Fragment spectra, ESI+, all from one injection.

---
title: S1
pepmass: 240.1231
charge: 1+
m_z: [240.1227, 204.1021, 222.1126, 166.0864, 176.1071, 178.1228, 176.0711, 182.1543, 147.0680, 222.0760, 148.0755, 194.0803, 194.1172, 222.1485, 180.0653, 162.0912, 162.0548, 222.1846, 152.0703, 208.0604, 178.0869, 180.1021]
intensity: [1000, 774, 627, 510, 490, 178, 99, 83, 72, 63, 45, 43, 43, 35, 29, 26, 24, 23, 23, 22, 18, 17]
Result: Likely formula C12H17NO4 ([M+H]+, ion C12H18NO4+). Confidence 0.96. Elutes at 144 s.
Peak formulas, by exact mass: 240.1227: C12H18NO4+ precursor; 222.1126: C12H16NO3+; 204.1021: C12H14NO2+; 194.1172: C11H16NO2+; 178.1228: C11H16NO+; 176.1071: C11H14NO+; 176.0711: C10H10NO2+; 166.0864: C9H12NO2+; 148.0755: C9H10NO+

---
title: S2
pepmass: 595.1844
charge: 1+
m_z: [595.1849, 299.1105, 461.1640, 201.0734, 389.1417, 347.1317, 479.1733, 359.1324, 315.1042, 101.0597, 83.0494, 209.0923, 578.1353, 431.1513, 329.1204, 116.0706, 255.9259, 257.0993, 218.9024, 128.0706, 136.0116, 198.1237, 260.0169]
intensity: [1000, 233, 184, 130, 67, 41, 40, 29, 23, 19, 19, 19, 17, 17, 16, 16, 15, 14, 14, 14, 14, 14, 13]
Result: Likely formula C22H36O17 ([M+Na]+, ion C22H36NaO17+). Class: Organooxygen compounds. Confidence 0.94. Elutes at 146 s.
Peak formulas, by exact mass: 595.1849: C22H36NaO17+ precursor; 479.1733: C18H32NaO13+; 461.1640: C18H30NaO12+; 431.1513: C17H28NaO11+; 389.1417: C15H26NaO10+; 359.1324: C14H24NaO9+; 347.1317: C13H24NaO9+; 329.1204: C13H22NaO8+; 315.1042: C12H20NaO8+; 299.1105: C12H20NaO7+; 257.0993: C10H18NaO6+; 201.0734: C7H14NaO5+; 101.0597: C5H9O2+; 83.0494: C5H7O+

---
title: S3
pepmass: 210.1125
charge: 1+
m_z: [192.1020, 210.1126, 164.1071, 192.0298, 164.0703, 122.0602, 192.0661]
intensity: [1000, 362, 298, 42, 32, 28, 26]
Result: Likely formula C11H15NO3 ([M+H]+, ion C11H16NO3+). Confidence 0.95. Elutes at 148 s.
Peak formulas, by exact mass: 210.1126: C11H16NO3+ precursor; 192.1020: C11H14NO2+; 164.1071: C10H14NO+
Chance of each structure for C11H15NO3 [M+H]+: C=CC1C(O)OC=C2C(=O)N(C)CCC21, p=0.12; 1-methyl-2-oxo-1-azaspiro[4.5]dec-6-ene-9-carboxylic acid, CN1C(=O)CCC12C=CCC(C(=O)O)C2, p=0.05; something else, p=0.83

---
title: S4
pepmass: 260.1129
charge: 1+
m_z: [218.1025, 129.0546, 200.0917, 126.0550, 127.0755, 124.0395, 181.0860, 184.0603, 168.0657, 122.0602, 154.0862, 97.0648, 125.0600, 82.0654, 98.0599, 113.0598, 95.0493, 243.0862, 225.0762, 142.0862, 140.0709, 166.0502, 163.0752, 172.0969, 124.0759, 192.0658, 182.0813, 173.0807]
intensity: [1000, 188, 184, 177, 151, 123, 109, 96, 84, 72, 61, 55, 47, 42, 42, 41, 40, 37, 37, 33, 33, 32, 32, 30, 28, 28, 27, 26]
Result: The ion is C11H18NO6+. Confidence 0.91. Elutes at 154 s.
Peak formulas, by exact mass: 218.1025: C9H16NO5+; 200.0917: C9H14NO4+; 184.0603: C8H10NO4+; 181.0860: C10H13O3+; 168.0657: C8H10NO3+; 154.0862: C8H12NO2+; 129.0546: C6H9O3+; 127.0755: C7H11O2+; 126.0550: C6H8NO2+; 125.0600: C7H9O2+; 124.0395: C6H6NO2+; 122.0602: C7H8NO+; 113.0598: C6H9O2+; 98.0599: C5H8NO+; 97.0648: C6H9O+; 95.0493: C6H7O+; 82.0654: C5H8N+

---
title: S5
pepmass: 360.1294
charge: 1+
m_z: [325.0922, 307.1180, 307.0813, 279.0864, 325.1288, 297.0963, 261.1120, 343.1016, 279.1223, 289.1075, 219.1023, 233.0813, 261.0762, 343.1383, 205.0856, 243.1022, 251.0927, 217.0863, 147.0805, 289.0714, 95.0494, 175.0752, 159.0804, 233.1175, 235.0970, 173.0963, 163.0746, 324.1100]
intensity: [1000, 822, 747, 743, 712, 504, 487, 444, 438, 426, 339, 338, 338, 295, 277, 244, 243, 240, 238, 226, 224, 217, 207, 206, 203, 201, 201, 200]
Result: Likely formula C15H18O9 ([M+NH4]+, ion C15H22NO9+). Confidence 0.98. Elutes at 165 s.
Peak formulas, by exact mass: 343.1016: C15H19O9+; 325.0922: C15H17O8+; 307.0813: C15H15O7+; 297.0963: C14H17O7+; 289.0714: C15H13O6+; 279.0864: C14H15O6+; 261.0762: C14H13O5+; 235.0970: C13H15O4+; 233.1175: C14H17O3+; 233.0813: C13H13O4+; 219.1023: C13H15O3+; 217.0863: C13H13O3+; 205.0856: C12H13O3+; 175.0752: C11H11O2+; 173.0963: C12H13O+; 163.0746: C10H11O2+; 159.0804: C11H11O+; 147.0805: C10H11O+; 95.0494: C6H7O+

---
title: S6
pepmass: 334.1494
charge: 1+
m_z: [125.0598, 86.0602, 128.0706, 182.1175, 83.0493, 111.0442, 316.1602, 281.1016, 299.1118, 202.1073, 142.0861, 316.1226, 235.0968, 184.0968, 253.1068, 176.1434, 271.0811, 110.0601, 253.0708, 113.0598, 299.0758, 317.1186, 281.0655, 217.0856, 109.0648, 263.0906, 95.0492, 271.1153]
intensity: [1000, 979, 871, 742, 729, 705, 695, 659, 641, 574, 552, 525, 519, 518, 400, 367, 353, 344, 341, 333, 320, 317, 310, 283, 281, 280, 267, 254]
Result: The ion is C14H24NO8+. Confidence 0.91. Elutes at 165 s.
Peak formulas, by exact mass: 299.1118: C14H19O7+; 281.1016: C14H17O6+; 271.0811: C12H15O7+; 263.0906: C14H15O5+; 253.1068: C13H17O5+; 253.0708: C12H13O6+; 235.0968: C13H15O4+; 217.0856: C13H13O3+; 202.1073: C9H16NO4+; 184.0968: C9H14NO3+; 182.1175: C10H16NO2+; 176.1434: C12H18N+; 125.0598: C7H9O2+; 113.0598: C6H9O2+; 111.0442: C6H7O2+; 109.0648: C7H9O+; 95.0492: C6H7O+; 83.0493: C5H7O+

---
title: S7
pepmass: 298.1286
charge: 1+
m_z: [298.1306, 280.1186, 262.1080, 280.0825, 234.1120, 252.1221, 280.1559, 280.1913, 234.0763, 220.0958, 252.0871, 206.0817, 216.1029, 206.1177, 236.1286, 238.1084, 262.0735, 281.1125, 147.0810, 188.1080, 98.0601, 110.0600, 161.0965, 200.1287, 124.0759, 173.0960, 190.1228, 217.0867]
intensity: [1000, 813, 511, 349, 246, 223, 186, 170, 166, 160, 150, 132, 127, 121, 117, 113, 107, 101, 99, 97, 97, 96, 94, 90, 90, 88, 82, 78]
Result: The ion is C14H20NO6+. Confidence 0.96. Elutes at 173 s.
Peak formulas, by exact mass: 298.1306: C14H20NO6+ precursor; 280.1186: C14H18NO5+; 262.1080: C14H16NO4+; 252.0871: C12H14NO5+; 238.1084: C12H16NO4+; 236.1286: C13H18NO3+; 234.1120: C13H16NO3+; 234.0763: C12H12NO4+; 217.0867: C13H13O3+; 216.1029: C13H14NO2+; 206.1177: C12H16NO2+; 206.0817: C11H12NO3+; 200.1287: C10H18NO3+; 190.1228: C12H16NO+; 188.1080: C12H14NO+; 173.0960: C12H13O+; 161.0965: C11H13O+; 147.0810: C10H11O+; 124.0759: C7H10NO+; 110.0600: C6H8NO+; 98.0601: C5H8NO+
Chance of each structure for C14H19NO6 [M+H]+: CC(=CC=CCC(=O)O)C1CNC(C(=O)O)C1CC(=O)O, p=0.07; O=C(O)CCCC(NCCc1ccc(O)c(O)c1)C(=O)O, p=0.04; something else, p=0.89

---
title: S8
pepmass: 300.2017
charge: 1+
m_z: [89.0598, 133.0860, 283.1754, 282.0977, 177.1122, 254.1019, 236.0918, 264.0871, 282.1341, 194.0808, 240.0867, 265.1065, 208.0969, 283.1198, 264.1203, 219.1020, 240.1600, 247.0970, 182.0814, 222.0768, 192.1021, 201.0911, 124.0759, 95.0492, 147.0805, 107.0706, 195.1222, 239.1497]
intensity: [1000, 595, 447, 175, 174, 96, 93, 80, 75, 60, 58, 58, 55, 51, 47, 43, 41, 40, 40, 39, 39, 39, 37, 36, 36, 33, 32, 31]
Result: The ion is C12H30NO7+. This ion alone may not settle the call. Confidence 0.92. Elutes at 178 s.
Peak formulas, by exact mass: 283.1754: C12H27O7+; 89.0598: C4H9O2+

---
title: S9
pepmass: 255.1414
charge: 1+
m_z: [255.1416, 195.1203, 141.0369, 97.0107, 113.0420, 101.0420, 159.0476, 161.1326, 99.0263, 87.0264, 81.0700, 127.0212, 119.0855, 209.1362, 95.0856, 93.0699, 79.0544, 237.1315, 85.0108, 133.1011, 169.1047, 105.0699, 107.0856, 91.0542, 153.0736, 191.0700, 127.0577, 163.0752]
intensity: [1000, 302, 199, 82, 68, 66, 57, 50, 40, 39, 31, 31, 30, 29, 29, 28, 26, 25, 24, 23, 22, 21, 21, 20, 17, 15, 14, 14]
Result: The ion is C14H23O2S+. Confidence 0.99. Elutes at 183 s.
Peak formulas, by exact mass: 255.1416: C14H23O2S+ precursor; 237.1315: C14H21OS+; 209.1362: C13H21S+; 195.1203: C12H19S+; 169.1047: C10H17S+; 163.0752: C10H11O2+; 161.1326: C12H17+; 159.0476: C7H11O2S+; 153.0736: C9H13S+; 141.0369: C7H9OS+; 127.0577: C7H11S+; 127.0212: C6H7OS+; 119.0855: C9H11+; 113.0420: C6H9S+; 107.0856: C8H11+; 105.0699: C8H9+; 101.0420: C5H9S+; 99.0263: C5H7S+; 97.0107: C5H5S+; 95.0856: C7H11+; 93.0699: C7H9+; 91.0542: C7H7+; 87.0264: C4H7S+; 85.0108: C4H5S+; 81.0700: C6H9+; 79.0544: C6H7+

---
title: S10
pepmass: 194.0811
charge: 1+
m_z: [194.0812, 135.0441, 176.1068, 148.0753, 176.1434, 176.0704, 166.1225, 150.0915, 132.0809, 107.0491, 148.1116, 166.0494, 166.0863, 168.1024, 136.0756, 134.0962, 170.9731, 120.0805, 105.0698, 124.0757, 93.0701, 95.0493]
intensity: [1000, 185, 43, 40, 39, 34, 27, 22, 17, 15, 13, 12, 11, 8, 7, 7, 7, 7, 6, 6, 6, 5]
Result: The ion is C10H12NO3+. Confidence 0.99. Elutes at 191 s.
Peak formulas, by exact mass: 194.0812: C10H12NO3+ precursor; 176.0704: C10H10NO2+; 166.0863: C9H12NO2+; 166.0494: C8H8NO3+; 150.0915: C9H12NO+; 148.0753: C9H10NO+; 135.0441: C8H7O2+; 132.0809: C9H10N+; 107.0491: C7H7O+
Chance of each structure for C10H11NO3 [M+H]+: actarit, CC(=O)Nc1ccc(CC(=O)O)cc1, p=0.15; N-acetyl-alpha-phenylglycine, CC(=O)NC(C(=O)O)c1ccccc1, p=0.13; N-[(E)-2-(2,5-dihydroxyphenyl)ethenyl]-N-methylformamide, CN(C=O)C=Cc1cc(O)ccc1O, p=0.07; something else, p=0.65

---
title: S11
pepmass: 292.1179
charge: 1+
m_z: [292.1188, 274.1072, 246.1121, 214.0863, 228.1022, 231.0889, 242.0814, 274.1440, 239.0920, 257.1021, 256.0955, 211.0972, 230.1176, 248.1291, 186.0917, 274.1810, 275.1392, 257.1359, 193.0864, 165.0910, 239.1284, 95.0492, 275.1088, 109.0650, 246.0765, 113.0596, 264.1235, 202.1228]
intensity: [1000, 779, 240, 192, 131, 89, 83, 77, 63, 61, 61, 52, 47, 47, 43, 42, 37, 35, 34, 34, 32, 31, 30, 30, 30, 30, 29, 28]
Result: The ion is C15H18NO5+. Confidence 1.00. Elutes at 191 s.
Peak formulas, by exact mass: 292.1188: C15H18NO5+ precursor; 274.1072: C15H16NO4+; 248.1291: C14H18NO3+; 246.1121: C14H16NO3+; 242.0814: C14H12NO3+; 239.0920: C12H15O5+; 231.0889: C13H13NO3+•; 230.1176: C14H16NO2+; 228.1022: C14H14NO2+; 214.0863: C13H12NO2+; 211.0972: C11H15O4+; 193.0864: C11H13O3+; 186.0917: C12H12NO+; 165.0910: C10H13O2+; 95.0492: C6H7O+

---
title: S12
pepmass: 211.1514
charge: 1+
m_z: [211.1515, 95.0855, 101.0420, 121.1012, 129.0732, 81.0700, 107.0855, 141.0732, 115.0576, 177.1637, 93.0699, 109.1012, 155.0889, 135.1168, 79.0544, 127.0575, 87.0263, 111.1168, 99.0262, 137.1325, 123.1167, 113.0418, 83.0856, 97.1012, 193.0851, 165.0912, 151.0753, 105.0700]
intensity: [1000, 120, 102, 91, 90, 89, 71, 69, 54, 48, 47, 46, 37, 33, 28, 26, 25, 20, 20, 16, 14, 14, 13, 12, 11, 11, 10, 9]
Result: The ion is C13H23S+. Confidence 0.99. Elutes at 207 s.
Peak formulas, by exact mass: 211.1515: C13H23S+ precursor; 177.1637: C13H21+; 155.0889: C9H15S+; 141.0732: C8H13S+; 137.1325: C10H17+; 135.1168: C10H15+; 129.0732: C7H13S+; 127.0575: C7H11S+; 123.1167: C9H15+; 115.0576: C6H11S+; 113.0418: C6H9S+; 111.1168: C8H15+; 109.1012: C8H13+; 107.0855: C8H11+; 105.0700: C8H9+; 101.0420: C5H9S+; 99.0262: C5H7S+; 97.1012: C7H13+; 95.0855: C7H11+; 93.0699: C7H9+; 87.0263: C4H7S+; 83.0856: C6H11+; 81.0700: C6H9+; 79.0544: C6H7+

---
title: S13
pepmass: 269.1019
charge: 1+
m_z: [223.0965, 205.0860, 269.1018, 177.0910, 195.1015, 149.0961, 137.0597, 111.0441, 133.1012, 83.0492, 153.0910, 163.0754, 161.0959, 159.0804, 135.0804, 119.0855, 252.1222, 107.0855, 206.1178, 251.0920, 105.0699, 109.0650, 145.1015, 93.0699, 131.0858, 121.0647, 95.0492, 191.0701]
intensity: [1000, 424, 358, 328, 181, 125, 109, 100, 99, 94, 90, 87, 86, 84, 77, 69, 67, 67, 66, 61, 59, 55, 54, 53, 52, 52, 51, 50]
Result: The ion is C13H17O6+. Confidence 1.00. Elutes at 220 s.
Peak formulas, by exact mass: 269.1018: C13H17O6+ precursor; 251.0920: C13H15O5+; 223.0965: C12H15O4+; 205.0860: C12H13O3+; 195.1015: C11H15O3+; 191.0701: C11H11O3+; 177.0910: C11H13O2+; 163.0754: C10H11O2+; 161.0959: C11H13O+; 159.0804: C11H11O+; 153.0910: C9H13O2+; 149.0961: C10H13O+; 137.0597: C8H9O2+; 135.0804: C9H11O+; 131.0858: C10H11+; 121.0647: C8H9O+; 119.0855: C9H11+; 111.0441: C6H7O2+; 109.0650: C7H9O+; 107.0855: C8H11+; 105.0699: C8H9+; 95.0492: C6H7O+; 93.0699: C7H9+; 83.0492: C5H7O+

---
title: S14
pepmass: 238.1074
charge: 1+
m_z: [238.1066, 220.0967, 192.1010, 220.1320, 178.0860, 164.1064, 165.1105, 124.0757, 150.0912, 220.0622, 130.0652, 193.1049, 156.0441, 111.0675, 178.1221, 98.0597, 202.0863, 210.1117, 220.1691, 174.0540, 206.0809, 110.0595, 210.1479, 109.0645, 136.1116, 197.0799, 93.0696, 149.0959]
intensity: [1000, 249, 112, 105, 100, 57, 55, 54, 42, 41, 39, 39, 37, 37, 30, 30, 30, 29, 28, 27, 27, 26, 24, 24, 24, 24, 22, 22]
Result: The ion is C12H16NO4+. Confidence 0.91. Elutes at 226 s.
Peak formulas, by exact mass: 238.1066: C12H16NO4+ precursor; 220.0967: C12H14NO3+; 210.1117: C11H16NO3+; 206.0809: C11H12NO3+; 202.0863: C12H12NO2+; 178.0860: C10H12NO2+; 164.1064: C10H14NO+; 156.0441: C10H6NO+; 150.0912: C9H12NO+; 149.0959: C10H13O+; 136.1116: C9H14N+; 130.0652: C9H8N+; 124.0757: C7H10NO+; 110.0595: C6H8NO+; 109.0645: C7H9O+; 98.0597: C5H8NO+; 93.0696: C7H9+

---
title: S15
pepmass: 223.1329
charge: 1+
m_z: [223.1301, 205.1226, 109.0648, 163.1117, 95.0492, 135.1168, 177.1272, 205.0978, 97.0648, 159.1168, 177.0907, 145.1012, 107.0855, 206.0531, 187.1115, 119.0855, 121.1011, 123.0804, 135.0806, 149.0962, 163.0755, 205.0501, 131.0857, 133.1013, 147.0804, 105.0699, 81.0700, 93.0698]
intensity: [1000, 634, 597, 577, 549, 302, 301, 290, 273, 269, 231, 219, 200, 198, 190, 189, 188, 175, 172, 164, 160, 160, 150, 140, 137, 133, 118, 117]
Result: Unassigned. Elutes at 228 s.

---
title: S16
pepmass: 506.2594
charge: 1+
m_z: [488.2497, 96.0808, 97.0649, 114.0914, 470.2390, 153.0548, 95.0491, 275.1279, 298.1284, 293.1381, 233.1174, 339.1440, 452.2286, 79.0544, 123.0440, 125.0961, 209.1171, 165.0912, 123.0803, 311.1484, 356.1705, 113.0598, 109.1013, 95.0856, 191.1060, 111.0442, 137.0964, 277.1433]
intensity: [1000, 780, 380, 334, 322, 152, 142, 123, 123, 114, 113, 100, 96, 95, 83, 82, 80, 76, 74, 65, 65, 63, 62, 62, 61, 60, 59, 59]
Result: The ion is C23H40NO11+. Confidence 0.97. Elutes at 237 s.
Peak formulas, by exact mass: 488.2497: C23H38NO10+; 470.2390: C23H36NO9+; 452.2286: C23H34NO8+; 356.1705: C17H26NO7+; 311.1484: C16H23O6+; 298.1284: C14H20NO6+; 277.1433: C16H21O4+; 275.1279: C16H19O4+; 233.1174: C14H17O3+; 209.1171: C12H17O3+; 191.1060: C12H15O2+; 165.0912: C10H13O2+; 153.0548: C8H9O3+; 137.0964: C9H13O+; 125.0961: C8H13O+; 123.0803: C8H11O+; 123.0440: C7H7O2+; 114.0914: C6H12NO+; 113.0598: C6H9O2+; 111.0442: C6H7O2+; 109.1013: C8H13+; 97.0649: C6H9O+; 96.0808: C6H10N+; 95.0856: C7H11+; 95.0491: C6H7O+; 79.0544: C6H7+

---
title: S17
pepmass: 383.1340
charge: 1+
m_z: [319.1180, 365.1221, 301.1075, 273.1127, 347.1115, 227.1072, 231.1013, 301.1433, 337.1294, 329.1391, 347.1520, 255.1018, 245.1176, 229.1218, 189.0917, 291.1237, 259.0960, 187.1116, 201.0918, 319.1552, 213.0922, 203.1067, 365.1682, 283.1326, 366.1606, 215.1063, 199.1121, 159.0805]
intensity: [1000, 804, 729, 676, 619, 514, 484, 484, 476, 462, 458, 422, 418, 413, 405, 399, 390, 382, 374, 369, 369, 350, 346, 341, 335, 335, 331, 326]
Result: Not annotated. Elutes at 241 s.

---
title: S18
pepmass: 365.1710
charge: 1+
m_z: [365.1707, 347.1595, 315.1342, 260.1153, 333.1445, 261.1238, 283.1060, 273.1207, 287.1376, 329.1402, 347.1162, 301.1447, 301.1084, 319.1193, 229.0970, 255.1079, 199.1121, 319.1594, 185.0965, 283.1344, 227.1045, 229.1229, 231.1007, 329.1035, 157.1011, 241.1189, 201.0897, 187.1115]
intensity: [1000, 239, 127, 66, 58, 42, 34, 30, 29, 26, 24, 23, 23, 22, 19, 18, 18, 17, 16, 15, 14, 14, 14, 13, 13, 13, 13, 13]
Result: Likely formula C18H24N2O6 ([M+H]+, ion C18H25N2O6+). Confidence 0.84. Elutes at 246 s.
Peak formulas, by exact mass: 365.1707: C18H25N2O6+ precursor; 347.1595: C18H23N2O5+; 333.1445: C17H21N2O5+; 315.1342: C17H19N2O4+; 301.1084: C17H17O5+; 287.1376: C13H21NO6+•; 283.1060: C13H17NO6+•; 273.1207: C12H19NO6+•; 261.1238: C14H17N2O3+; 260.1153: C14H16N2O3+•; 241.1189: C11H17N2O4+; 229.1229: C15H17O2+; 229.0970: C13H13N2O2+; 199.1121: C14H15O+; 187.1115: C13H15O+; 185.0965: C13H13O+; 157.1011: C12H13+

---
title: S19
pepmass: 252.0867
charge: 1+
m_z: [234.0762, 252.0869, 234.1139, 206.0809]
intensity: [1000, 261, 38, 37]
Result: The ion is C12H14NO5+. Confidence 1.00. Elutes at 250 s.
Peak formulas, by exact mass: 252.0869: C12H14NO5+ precursor; 234.0762: C12H12NO4+

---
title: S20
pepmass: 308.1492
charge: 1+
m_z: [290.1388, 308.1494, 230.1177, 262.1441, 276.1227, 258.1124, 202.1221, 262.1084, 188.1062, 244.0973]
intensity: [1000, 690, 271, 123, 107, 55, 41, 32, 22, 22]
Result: The ion is C16H22NO5+. Confidence 1.00. Elutes at 263 s.
Peak formulas, by exact mass: 308.1494: C16H22NO5+ precursor; 290.1388: C16H20NO4+; 276.1227: C15H18NO4+; 262.1441: C15H20NO3+; 258.1124: C15H16NO3+; 230.1177: C14H16NO2+; 202.1221: C13H16NO+

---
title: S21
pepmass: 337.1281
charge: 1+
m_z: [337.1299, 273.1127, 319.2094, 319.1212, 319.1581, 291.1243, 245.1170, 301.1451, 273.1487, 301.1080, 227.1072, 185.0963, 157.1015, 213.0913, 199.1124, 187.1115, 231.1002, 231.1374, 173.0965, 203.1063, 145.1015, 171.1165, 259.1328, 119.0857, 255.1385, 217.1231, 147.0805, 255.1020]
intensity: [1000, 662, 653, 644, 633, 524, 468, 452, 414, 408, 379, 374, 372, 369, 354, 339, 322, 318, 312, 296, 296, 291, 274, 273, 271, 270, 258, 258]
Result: The ion is C17H21O7+. Confidence 0.99. Elutes at 264 s.
Peak formulas, by exact mass: 337.1299: C17H21O7+ precursor; 301.1080: C17H17O5+; 273.1127: C16H17O4+; 259.1328: C16H19O3+; 255.1020: C16H15O3+; 245.1170: C15H17O3+; 231.1374: C15H19O2+; 227.1072: C15H15O2+; 217.1231: C14H17O2+; 213.0913: C14H13O2+; 203.1063: C13H15O2+; 199.1124: C14H15O+; 187.1115: C13H15O+; 185.0963: C13H13O+; 173.0965: C12H13O+; 171.1165: C13H15+; 157.1015: C12H13+; 147.0805: C10H11O+; 119.0857: C9H11+

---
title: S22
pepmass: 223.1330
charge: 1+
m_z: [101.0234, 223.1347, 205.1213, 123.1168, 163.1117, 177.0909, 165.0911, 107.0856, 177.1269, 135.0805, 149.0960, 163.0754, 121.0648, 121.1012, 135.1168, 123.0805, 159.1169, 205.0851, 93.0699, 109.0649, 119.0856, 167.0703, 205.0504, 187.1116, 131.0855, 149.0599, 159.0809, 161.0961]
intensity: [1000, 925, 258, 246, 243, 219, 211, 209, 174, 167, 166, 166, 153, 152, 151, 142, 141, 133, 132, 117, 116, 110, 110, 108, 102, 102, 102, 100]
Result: Unknown. Elutes at 267 s.

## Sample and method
Source given for the study: environmental samples
Acquired on: Q Exactive
Study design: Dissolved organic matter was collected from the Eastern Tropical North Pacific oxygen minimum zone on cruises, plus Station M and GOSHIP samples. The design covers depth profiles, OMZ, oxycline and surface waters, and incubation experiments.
Extract: solid phase extraction (PPL), methanol
Method: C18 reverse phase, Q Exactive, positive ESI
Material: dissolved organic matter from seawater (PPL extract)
Data set: Lab ETNP 2017 and 2018
